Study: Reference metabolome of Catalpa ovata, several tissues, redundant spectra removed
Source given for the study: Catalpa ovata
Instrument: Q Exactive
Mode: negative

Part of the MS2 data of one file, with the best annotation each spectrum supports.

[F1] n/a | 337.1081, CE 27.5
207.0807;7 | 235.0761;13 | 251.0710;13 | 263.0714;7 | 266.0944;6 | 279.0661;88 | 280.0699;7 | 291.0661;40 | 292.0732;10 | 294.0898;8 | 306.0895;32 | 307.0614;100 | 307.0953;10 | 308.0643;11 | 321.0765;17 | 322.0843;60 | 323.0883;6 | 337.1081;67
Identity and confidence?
Ion C20H17O5-, likely [M-H]- of C20H18O5; structure open. (p = 0.99)

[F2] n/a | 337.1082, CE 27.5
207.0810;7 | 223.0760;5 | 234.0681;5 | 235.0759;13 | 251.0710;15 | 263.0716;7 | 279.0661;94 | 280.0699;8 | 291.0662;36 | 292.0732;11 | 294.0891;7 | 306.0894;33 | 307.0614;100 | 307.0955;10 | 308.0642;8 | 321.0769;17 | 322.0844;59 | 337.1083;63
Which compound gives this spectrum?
Ion C20H17O5-, likely [M-H]- of C20H18O5; structure open. (p = 0.99)

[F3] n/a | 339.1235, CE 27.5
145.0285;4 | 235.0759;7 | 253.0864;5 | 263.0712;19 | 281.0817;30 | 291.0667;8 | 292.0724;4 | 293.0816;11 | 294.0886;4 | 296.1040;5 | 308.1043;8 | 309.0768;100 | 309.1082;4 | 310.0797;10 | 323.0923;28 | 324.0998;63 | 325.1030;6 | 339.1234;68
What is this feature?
Ion C20H19O5-, likely [M-H]- of C20H20O5; structure open. (p = 0.99)

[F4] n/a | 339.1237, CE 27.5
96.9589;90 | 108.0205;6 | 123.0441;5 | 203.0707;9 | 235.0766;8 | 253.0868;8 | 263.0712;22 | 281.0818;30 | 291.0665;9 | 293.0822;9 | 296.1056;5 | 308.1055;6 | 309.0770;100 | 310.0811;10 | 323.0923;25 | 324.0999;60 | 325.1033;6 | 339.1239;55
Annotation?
Ion C20H19O5-, likely [M-H]- of C20H20O5; structure open. (p = 0.96)

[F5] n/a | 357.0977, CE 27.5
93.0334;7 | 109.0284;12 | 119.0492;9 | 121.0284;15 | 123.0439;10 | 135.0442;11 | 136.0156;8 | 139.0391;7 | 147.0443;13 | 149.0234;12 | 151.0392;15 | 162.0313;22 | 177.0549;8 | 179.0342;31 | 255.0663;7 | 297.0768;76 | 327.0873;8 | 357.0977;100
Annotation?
The ion is C19H17O7-. (p = 0.98)

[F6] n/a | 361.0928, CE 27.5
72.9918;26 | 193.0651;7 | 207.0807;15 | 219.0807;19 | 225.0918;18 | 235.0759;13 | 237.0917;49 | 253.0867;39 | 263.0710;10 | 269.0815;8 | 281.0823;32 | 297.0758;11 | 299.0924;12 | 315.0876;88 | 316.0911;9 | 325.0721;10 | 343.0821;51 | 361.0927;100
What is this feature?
The ion is C18H17O8-. (p = 1.00)

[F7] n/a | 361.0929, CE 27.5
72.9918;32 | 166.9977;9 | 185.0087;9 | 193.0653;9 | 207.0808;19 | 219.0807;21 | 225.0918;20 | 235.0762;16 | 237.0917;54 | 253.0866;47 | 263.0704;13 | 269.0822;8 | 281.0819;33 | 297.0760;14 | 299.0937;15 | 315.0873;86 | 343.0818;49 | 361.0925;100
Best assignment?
The ion is C18H17O8-. (p = 1.00)

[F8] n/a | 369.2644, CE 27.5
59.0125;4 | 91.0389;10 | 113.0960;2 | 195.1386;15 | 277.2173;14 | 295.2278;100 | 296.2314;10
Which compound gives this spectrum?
The ion is C21H37O5-. (p = 1.00)

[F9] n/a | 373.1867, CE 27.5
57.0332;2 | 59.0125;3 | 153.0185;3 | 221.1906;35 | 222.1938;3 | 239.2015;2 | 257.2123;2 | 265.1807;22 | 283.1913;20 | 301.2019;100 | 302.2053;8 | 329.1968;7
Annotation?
Ion C18H29O8-, likely [M-H]- of C18H30O8; structure open. (p = 0.99)

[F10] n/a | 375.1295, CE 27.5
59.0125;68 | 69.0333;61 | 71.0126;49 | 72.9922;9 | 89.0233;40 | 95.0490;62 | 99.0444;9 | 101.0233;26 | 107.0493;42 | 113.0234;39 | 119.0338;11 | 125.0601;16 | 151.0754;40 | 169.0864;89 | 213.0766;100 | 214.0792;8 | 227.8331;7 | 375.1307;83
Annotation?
[M-H]- of loganic acid (C16H24O10); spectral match. CC1C(O)CC2C(C(=O)O)=COC(OC3OC(CO)C(O)C(O)C3O)C21 Stereochemistry is not determined.

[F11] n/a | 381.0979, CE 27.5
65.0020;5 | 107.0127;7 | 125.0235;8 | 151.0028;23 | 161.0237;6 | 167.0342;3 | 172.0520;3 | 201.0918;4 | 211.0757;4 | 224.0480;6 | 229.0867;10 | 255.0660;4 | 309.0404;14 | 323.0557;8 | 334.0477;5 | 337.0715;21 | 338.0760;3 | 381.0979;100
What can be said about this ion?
Ion C21H17O7-, likely [M-H]- of C21H18O7; structure open. (p = 0.99)

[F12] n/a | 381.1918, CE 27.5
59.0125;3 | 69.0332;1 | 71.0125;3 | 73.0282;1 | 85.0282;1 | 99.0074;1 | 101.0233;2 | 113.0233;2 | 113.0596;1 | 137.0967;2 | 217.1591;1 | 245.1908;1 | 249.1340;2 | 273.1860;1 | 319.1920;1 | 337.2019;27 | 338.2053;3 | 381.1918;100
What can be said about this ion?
Ion C20H29O7-, likely [M-H]- of C20H30O7; structure open. (p = 0.98)

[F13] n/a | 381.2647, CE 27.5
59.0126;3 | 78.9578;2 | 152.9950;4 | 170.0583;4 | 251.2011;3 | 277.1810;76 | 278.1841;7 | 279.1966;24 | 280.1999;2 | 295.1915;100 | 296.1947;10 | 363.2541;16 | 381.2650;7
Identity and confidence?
Ion C22H37O5-, likely [M-H]- of C22H38O5; structure open. Likely class: Fatty Acyls. (p = 0.99)

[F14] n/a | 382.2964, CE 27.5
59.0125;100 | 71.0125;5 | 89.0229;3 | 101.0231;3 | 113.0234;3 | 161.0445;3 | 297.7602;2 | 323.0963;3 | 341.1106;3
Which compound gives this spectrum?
Unknown.

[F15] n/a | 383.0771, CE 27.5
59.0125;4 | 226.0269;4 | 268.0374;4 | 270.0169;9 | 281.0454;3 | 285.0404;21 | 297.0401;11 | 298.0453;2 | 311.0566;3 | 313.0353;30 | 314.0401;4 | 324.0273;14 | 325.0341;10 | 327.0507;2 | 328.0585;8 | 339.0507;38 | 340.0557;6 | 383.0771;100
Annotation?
Ion C20H15O8-, likely [M-H]- of C20H16O8; structure open. (p = 0.99)

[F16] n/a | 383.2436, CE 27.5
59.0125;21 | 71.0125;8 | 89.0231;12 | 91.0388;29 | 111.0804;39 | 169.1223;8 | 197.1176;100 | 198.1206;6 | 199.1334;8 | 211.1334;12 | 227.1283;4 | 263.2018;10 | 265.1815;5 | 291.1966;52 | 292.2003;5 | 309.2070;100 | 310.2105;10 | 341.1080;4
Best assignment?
The ion is C21H35O6-. (p = 0.98)

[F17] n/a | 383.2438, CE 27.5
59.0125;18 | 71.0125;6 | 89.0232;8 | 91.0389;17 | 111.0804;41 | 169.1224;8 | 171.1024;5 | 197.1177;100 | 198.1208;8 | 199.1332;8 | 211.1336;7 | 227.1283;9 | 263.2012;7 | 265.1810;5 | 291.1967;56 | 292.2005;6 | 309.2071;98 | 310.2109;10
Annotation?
The ion is C21H35O6-. (p = 0.98)

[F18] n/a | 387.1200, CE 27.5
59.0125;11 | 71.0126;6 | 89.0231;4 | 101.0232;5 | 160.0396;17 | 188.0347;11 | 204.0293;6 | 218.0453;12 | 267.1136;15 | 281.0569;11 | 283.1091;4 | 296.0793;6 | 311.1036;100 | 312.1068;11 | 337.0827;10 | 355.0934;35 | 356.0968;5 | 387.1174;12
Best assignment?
Ion C19H19N2O7-, likely [M-H]- of C19H20N2O7; structure open. (p = 0.96)

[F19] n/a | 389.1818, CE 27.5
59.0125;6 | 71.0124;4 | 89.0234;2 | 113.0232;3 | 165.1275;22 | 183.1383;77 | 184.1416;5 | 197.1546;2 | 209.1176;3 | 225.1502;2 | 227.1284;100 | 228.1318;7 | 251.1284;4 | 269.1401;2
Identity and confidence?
Ion C18H29O9-, likely [M-H]- of C18H30O9; structure open. (p = 0.99)

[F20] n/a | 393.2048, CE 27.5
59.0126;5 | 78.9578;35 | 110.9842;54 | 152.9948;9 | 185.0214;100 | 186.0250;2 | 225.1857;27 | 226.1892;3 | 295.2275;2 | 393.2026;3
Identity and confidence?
No confident match or formula.

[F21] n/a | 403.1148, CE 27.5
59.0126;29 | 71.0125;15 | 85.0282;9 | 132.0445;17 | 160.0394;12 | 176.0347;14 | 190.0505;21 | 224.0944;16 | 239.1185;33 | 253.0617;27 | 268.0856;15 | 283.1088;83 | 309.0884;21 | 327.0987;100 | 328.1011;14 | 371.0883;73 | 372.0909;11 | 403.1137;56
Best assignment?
Ion C19H19N2O8-, likely [M-H]- of C19H20N2O8; structure open. (p = 0.92)

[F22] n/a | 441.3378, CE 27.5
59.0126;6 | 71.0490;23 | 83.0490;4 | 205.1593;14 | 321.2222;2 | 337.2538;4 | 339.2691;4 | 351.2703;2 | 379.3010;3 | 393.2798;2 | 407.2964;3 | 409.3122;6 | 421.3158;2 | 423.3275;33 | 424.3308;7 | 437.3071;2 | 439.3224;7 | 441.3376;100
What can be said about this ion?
The ion is C29H45O3-. (p = 1.00)

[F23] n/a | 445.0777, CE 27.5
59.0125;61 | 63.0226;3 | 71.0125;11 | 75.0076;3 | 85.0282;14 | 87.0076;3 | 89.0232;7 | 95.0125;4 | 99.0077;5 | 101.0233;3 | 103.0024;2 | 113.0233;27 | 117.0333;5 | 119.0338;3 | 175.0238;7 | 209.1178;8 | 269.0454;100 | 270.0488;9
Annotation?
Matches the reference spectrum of baicalin. Formula C21H18O11, ion [M-H]-, structure O=C(O)C1OC(Oc2cc3oc(-c4ccccc4)cc(=O)c3c(O)c2O)C(O)C(O)C1O. Ambiguous: apigenin-7-O-glucuronide (O=C(O)C1OC(Oc2cc(O)c3c(=O)cc(-c4ccc(O)cc4)oc3c2)C(O)C(O)C1O) fits too.

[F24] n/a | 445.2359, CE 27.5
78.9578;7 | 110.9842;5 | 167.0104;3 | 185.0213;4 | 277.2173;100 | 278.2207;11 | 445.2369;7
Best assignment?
Ion C22H38O7P-, likely [M-H]- of C22H39O7P; structure open. (p = 0.98).
Possible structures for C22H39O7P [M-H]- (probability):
CCC=CCC=CCC=CCCCCCCCC(=O)OCC(O)COP(=O)(O)OC (in silico) 0.13
CCC=CCC=CCC=CCCCCCCCC(=O)OC(CO)COP(=O)(O)OC (in silico) 0.04
other 0.83

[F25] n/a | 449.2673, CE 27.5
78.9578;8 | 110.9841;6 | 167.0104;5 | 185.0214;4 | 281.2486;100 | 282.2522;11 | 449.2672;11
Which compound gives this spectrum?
Ion C22H42O7P-, likely [M-H]- of C22H43O7P; structure open. (p = 0.98).
Possible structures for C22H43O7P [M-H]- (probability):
CCCCCCCCC=CCCCCCCCC(=O)OCC(O)COP(=O)(O)OC 0.47
CCCCCCCCC=CCCCCCCCC(=O)OC(CO)COP(=O)(O)OC 0.17
(2-methoxy-3-phosphonooxypropyl) (Z)-octadec-9-enoate, CCCCCCCCC=CCCCCCCCC(=O)OCC(COP(=O)(O)O)OC 0.04
other 0.32

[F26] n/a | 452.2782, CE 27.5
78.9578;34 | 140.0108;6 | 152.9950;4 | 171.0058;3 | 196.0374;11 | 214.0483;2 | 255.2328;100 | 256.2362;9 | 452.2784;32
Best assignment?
Fragments are those of a lysophosphatidylethanolamine. Mass fits LPE 16:0, C21H44NO7P, as [M-H]-. The spectrum gives chain length, not branching or attachment site.

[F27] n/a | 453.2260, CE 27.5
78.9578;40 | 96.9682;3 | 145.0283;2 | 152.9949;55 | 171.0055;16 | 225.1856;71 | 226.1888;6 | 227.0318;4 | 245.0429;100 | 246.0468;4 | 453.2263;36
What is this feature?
LPG 14:1, C20H39O9P, [M-H]-; lysophosphatidylglycerol by its class-specific fragments.

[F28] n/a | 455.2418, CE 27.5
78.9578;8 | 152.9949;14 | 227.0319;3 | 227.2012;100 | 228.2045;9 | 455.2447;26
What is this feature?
lysophosphatidylglycerol; LPG 14:0; C20H41O9P; [M-H]-. Branching and the place of the chain on the backbone are not determined.

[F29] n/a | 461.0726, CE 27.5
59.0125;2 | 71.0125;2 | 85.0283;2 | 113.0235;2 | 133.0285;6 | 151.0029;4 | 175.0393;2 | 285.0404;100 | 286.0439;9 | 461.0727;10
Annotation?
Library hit: Luteolin 7-glucuronide; C21H18O12; [M-H]-; c1(OC2OC(C(=O)O)C(O)C(O)C2O)cc(O)c2c(=O)cc(-c3ccc(O)c(O)c3)oc2c1. The isomer Luteolin 3'-o-glucuronide (O=C(O)C1OC(Oc2cc(-c3cc(=O)c4c(O)cc(O)cc4o3)ccc2O)C(O)C(O)C1O) fits about as well.
